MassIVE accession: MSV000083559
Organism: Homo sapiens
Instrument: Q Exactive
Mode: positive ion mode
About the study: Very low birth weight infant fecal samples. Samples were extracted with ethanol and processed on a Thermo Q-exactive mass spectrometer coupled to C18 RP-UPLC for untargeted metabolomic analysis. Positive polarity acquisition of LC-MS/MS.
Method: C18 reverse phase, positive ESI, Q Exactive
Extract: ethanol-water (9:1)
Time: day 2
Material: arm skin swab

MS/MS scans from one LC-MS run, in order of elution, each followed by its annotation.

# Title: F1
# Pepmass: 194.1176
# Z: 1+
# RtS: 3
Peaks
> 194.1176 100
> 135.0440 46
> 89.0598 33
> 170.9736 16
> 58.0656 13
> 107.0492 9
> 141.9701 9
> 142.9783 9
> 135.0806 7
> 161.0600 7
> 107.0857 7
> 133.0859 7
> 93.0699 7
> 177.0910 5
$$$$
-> Likely formula C11H15NO2 ([M+H]+, ion C11H16NO2+). Estimated probability 0.94.
Annotated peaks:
- 58.0656 = C3H8N+
- 93.0699 = C7H9+
- 107.0492 = C7H7O+
- 107.0857 = C8H11+
- 135.0440 = C8H7O2+
- 135.0806 = C9H11O+
- 177.0910 = C11H13O2+
- 194.1176 = precursor
Ranked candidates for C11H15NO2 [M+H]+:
- CNC(C)Cc1cccc(C(=O)O)c1 (in silico) (11%)
- 4-[2-(methylamino)propyl]benzoic acid, CNC(C)Cc1ccc(C(=O)O)cc1 (7%)
- not listed (82%)

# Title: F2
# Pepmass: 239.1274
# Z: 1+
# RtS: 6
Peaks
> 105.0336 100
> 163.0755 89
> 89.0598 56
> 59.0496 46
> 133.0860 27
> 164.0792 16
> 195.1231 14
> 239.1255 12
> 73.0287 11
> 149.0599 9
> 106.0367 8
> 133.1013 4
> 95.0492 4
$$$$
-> Likely formula C13H18O4 ([M+H]+, ion C13H19O4+). Estimated probability 0.94.
Annotated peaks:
- 59.0496 = C3H7O+
- 73.0287 = C3H5O2+
- 89.0598 = C4H9O2+
- 95.0492 = C6H7O+
- 105.0336 = C7H5O+
- 133.0860 = C6H13O3+
- 133.1013 = C10H13+
- 149.0599 = C9H9O2+
- 163.0755 = C10H11O2+
- 239.1255 = precursor
Ranked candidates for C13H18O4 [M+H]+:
- 2-[2-(2-methoxyethoxy)ethoxy]-1-phenylethanone, COCCOCCOCC(=O)c1ccccc1 (14%)
- 1-(2-hydroxypropoxy)propan-2-yl benzoate, CC(O)COCC(C)OC(=O)c1ccccc1 (9%)
- not listed (77%)

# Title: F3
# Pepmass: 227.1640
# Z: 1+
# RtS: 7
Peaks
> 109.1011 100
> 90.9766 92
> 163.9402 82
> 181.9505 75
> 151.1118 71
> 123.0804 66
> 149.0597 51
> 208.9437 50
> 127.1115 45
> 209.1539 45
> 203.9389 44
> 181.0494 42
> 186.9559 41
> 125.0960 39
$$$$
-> Likely formula C13H22O3 ([M+H]+, ion C13H23O3+). Estimated probability 0.92.
Annotated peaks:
- 109.1011 = C8H13+
- 127.1115 = C8H15O+
- 151.1118 = C10H15O+
- 209.1539 = C13H21O2+

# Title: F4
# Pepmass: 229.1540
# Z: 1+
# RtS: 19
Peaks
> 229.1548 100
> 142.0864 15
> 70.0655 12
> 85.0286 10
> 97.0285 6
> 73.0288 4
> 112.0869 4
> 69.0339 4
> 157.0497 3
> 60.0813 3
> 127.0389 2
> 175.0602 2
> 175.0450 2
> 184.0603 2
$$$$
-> The ion is C11H21N2O3+. Estimated probability 0.93.
Annotated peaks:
- 60.0813 = C3H10N+
- 69.0339 = C4H5O+
- 70.0655 = C4H8N+
- 73.0288 = C3H5O2+
- 85.0286 = C4H5O2+
- 97.0285 = C5H5O2+
- 127.0389 = C6H7O3+
- 142.0864 = C7H12NO2+
- 229.1548 = precursor

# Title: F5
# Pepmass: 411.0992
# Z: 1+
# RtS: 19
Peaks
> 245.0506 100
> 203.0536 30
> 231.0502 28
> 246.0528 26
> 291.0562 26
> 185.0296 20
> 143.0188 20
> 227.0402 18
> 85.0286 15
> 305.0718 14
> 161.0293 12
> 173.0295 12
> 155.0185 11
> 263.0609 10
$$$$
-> Unassigned.
